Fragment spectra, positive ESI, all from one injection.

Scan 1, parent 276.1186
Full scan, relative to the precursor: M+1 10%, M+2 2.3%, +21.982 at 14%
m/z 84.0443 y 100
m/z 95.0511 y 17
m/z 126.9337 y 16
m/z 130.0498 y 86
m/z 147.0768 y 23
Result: Ion formula C10H18N3O6+; adduct and structure open. Likely class: Carboxylic acids and derivatives. Observed at 758 s. CE 50.
Assigned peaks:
  84.0443 C4H6NO+
  130.0498 C5H8NO3+
  147.0768 C5H11N2O3+

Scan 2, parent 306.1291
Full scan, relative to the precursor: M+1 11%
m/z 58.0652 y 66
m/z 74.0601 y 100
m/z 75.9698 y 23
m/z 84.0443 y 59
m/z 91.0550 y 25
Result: C11H20N3O7+; most likely C11H19N3O7 as [M+H]+. No structure assigned. Observed at 738 s. CE 50.
Assigned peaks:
  58.0652 C3H8N+
  74.0601 C3H8NO+
  84.0443 C4H6NO+
  91.0550 C7H7+

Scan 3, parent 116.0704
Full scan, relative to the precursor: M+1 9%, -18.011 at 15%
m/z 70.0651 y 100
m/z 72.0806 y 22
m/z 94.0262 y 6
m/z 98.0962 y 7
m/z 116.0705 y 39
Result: Ion formula C5H10NO2+; adduct and structure open. Likely class: Carboxylic acids and derivatives. Possibly formed in the source. Observed at 782 s. CE 50.
Assigned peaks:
  70.0651 C4H8N+ (loss of CH2O2)
  72.0806 C4H10N+ (loss of CO2)
  116.0705 C5H10NO2+ (precursor)

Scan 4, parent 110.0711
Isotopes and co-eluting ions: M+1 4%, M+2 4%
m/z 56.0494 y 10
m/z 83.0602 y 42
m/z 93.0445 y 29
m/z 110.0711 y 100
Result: Ion formula C5H8N3+; adduct and structure open. Possibly formed in the source. Observed at 723 s. CE 50.
Assigned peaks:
  56.0494 C3H6N+ (loss of C2H2N2)
  83.0602 C4H7N2+ (loss of HCN)
  93.0445 C5H5N2+ (loss of NH3)
  110.0711 C5H8N3+ (precursor)

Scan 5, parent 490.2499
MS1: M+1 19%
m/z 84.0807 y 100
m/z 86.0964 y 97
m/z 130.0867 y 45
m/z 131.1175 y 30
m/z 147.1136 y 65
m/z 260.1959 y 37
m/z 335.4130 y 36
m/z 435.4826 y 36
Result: C20H36N5O9+; most likely C20H35N5O9 as [M+H]+. No structure assigned. Likely class: Polypeptides. Observed at 725 s. CE 50.
Assigned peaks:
  84.0807 C5H10N+
  86.0964 C5H12N+
  130.0867 C6H12NO2+
  131.1175 C6H15N2O+
  147.1136 C6H15N2O2+
  260.1959 C12H26N3O3+

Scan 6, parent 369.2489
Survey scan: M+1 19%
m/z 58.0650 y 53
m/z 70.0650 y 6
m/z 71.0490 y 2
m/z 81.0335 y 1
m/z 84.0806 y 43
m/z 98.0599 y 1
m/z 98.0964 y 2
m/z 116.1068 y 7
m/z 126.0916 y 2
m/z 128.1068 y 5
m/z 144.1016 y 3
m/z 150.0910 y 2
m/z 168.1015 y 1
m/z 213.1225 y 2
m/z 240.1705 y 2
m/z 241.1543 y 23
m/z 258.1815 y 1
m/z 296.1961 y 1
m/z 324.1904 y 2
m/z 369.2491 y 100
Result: Tentative composition C18H33N4O4+. Observed at 703 s. CE 50.
Assigned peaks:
  58.0650 C3H8N+
  70.0650 C4H8N+
  84.0806 C5H10N+
  116.1068 C6H14NO+
  126.0916 C7H12NO+
  128.1068 C7H14NO+
  144.1016 C7H14NO2+
  241.1543 C12H21N2O3+
  369.2491 C18H33N4O4+ (precursor)

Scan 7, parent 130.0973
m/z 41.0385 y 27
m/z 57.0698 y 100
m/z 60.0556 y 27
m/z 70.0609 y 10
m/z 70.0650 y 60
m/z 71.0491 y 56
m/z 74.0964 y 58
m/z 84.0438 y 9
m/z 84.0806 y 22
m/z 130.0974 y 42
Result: Ion formula C5H12N3O+; adduct and structure open. Possibly formed in the source. Observed at 782 s. CE 50.
Assigned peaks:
  41.0385 C3H5+ (loss of C2H7N3O)
  57.0698 C4H9+ (loss of CH3N3O)
  70.0650 C4H8N+ (loss of CH4N2O)
  71.0491 C4H7O+ (loss of CH5N3)
  74.0964 C4H12N+ (loss of CN2O)
  84.0438 C4H6NO+ (loss of CH6N2)
  130.0974 C5H12N3O+ (precursor)

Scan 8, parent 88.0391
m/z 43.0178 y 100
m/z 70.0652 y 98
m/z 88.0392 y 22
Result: Ion formula C3H6NO2+; adduct and structure open. Possibly formed in the source. Observed at 713 s. CE 50.
Assigned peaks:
  43.0178 C2H3O+ (loss of CH3NO)
  88.0392 C3H6NO2+ (precursor)

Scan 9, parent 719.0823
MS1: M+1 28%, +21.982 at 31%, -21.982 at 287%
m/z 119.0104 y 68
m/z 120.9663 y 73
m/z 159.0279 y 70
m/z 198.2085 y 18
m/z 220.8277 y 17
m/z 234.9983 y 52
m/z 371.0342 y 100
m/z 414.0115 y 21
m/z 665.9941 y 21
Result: Ion formula C20H26N8NaO16P2+; adduct and structure open. Likely class: Purine nucleotides. Observed at 713 s. CE 50.
Assigned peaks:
  119.0104 C5H4NaO2+

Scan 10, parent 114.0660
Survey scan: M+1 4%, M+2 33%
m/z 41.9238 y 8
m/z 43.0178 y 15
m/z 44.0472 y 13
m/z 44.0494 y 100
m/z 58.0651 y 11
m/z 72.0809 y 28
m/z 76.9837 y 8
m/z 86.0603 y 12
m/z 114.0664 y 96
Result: C4H8N3O+; most likely C4H7N3O as [M+H]+. No structure assigned. Observed at 758 s. CE 50.
Assigned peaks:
  43.0178 C2H3O+ (loss of C2H5N3)
  44.0494 C2H6N+ (loss of C2H2N2O)
  58.0651 C3H8N+ (loss of CN2O)
  114.0664 C4H8N3O+ (precursor)
Ranked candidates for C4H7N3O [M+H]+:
  Creatinine, CN1CC(=O)NC1=N 19%
  4-methyl-5,6-dihydro-1,2,4-triazin-3-one, CN1CCN=NC1=O 3%
  other 78%

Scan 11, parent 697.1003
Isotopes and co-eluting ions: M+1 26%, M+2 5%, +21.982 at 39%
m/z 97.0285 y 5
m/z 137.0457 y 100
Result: Ion formula C20H27N8O16P2+; adduct and structure open. Likely class: Purine nucleotides. Observed at 711 s. CE 50.
Assigned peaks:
  97.0285 C5H5O2+
  137.0457 C5H5N4O+
Ranked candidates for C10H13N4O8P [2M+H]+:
  Inosine-5'-monophosphate, O=c1nc[nH]c2c1ncn2C1OC(COP(=O)(O)O)C(O)C1O 30%
  other 70%

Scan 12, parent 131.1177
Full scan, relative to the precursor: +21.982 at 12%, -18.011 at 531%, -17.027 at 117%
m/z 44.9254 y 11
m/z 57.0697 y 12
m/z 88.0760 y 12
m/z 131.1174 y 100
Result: C6H15N2O+; most likely C6H14N2O as [M+H]+. No structure assigned. Observed at 774 s. CE 50.
Assigned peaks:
  57.0697 C4H9+ (loss of C2H6N2O)
  88.0760 C4H10NO+ (loss of C2H5N)
  131.1174 C6H15N2O+ (precursor)

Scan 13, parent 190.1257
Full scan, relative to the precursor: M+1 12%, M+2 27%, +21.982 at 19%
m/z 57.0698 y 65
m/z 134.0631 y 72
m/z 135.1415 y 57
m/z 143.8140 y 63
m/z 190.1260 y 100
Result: Ion formula C9H20NOS+; adduct and structure open. Observed at 666 s. CE 50.
Assigned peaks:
  57.0698 C4H9+
  134.0631 C5H12NOS+ (loss of C4H8)
  190.1260 C9H20NOS+ (precursor)

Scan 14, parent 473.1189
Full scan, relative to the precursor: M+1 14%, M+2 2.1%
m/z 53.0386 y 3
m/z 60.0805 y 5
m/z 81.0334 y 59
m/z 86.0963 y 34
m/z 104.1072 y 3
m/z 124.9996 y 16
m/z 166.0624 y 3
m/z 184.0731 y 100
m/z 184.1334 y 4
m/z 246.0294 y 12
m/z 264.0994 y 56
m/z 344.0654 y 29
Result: C14H27N4O10P2+; most likely C14H26N4O10P2 as [M+H]+. No structure assigned. Likely class: Organooxygen compounds. Observed at 778 s. CE 50.
Assigned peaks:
  60.0805 C3H10N+
  81.0334 C5H5O+
  86.0963 C5H12N+
  124.9996 C2H6O4P+
  184.0731 C5H15NO4P+
  264.0994 C10H19NO5P+
  344.0654 C10H20NO8P2+
Ranked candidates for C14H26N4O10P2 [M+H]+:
  C[N+](C)(C)CCOP(=O)(O)OP(=O)([O-])OCC1OC(n2ccc(N)nc2=O)CC1O 31%
  other 69%

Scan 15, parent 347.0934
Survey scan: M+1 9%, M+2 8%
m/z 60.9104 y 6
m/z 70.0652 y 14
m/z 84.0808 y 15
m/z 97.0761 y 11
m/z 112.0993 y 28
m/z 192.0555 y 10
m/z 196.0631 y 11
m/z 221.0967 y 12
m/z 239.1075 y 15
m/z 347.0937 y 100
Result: C10H23N2O7S2+; most likely C10H22N2O7S2 as [M+H]+. No structure assigned. Likely class: Diazinanes. Observed at 679 s. CE 50.
Assigned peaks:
  70.0652 C4H8N+
  84.0808 C5H10N+
  97.0761 C5H9N2+
  196.0631 C6H14NO4S+
  347.0937 C10H23N2O7S2+ (precursor)
Ranked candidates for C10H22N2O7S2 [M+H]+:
  O=S(=O)(O)CCOCCN1CCN(CCS(=O)(=O)O)CC1 (in silico) 21%
  O=S(=O)(O)CCOS(=O)(=O)CCN1CCN(CCO)CC1 5%
  other 74%

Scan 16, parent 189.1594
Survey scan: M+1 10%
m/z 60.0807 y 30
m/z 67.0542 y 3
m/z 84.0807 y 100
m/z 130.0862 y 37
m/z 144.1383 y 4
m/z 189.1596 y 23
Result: Ion formula C9H21N2O2+; adduct and structure open. Likely class: Carboxylic acids and derivatives. Observed at 733 s. CE 50.
Assigned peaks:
  60.0807 C3H10N+
  84.0807 C5H10N+
  130.0862 C6H12NO2+ (loss of C3H9N)
  189.1596 C9H21N2O2+ (precursor)

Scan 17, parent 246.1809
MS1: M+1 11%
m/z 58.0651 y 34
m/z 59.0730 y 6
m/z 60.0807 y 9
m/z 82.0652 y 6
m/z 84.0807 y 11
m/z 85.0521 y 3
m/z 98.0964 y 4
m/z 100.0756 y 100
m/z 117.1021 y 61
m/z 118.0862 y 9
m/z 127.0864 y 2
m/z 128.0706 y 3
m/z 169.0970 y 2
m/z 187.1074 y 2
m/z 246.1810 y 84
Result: C11H24N3O3+; most likely C11H24N3O3 as [M]+. No structure assigned. Likely class: Carboxylic acids and derivatives. Observed at 744 s. CE 50.
Assigned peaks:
  58.0651 C3H8N+
  60.0807 C3H10N+
  82.0652 C5H8N+
  84.0807 C5H10N+
  100.0756 C5H10NO+
  117.1021 C5H13N2O+
  118.0862 C5H12NO2+
  246.1810 C11H24N3O3+ (precursor)
Ranked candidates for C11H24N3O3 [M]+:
  C[N+](C)(C)CC(=O)NCCCCC(N)C(=O)O 22%
  C[N+](C)(C)CC(=O)NC(CCCCN)C(=O)O (in silico) 12%
  other 66%

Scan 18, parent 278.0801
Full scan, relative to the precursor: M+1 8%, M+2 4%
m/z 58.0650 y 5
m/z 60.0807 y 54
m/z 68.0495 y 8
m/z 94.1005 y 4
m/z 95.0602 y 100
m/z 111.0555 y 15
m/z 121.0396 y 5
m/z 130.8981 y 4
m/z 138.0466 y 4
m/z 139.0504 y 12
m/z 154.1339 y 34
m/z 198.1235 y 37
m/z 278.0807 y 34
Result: C9H16N3O5S+; most likely C9H16N3O5S as [M]+. No structure assigned. Likely class: Carboxylic acids and derivatives. Observed at 745 s. CE 50.
Assigned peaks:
  58.0650 C3H8N+
  60.0807 C3H10N+
  68.0495 C4H6N+
  95.0602 C5H7N2+
  111.0555 C5H7N2O+
  121.0396 C6H5N2O+
  139.0504 C6H7N2O2+
  154.1339 C8H16N3+
  198.1235 C9H16N3O2+ (loss of SO3)
  278.0807 C9H16N3O5S+ (precursor)
Ranked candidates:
  C[N+](C)(C)C(Cc1cnc(S(=O)(=O)O)[nH]1)C(=O)[O-] as [M]+ 15%
  C[N+](C)(C)C(Cc1cn(S(=O)(=O)O)cn1)C(=O)O as [M]+ (in silico) 9%
  other 76%

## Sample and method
MS platform: Thermo Orbitrap Exploris 240
This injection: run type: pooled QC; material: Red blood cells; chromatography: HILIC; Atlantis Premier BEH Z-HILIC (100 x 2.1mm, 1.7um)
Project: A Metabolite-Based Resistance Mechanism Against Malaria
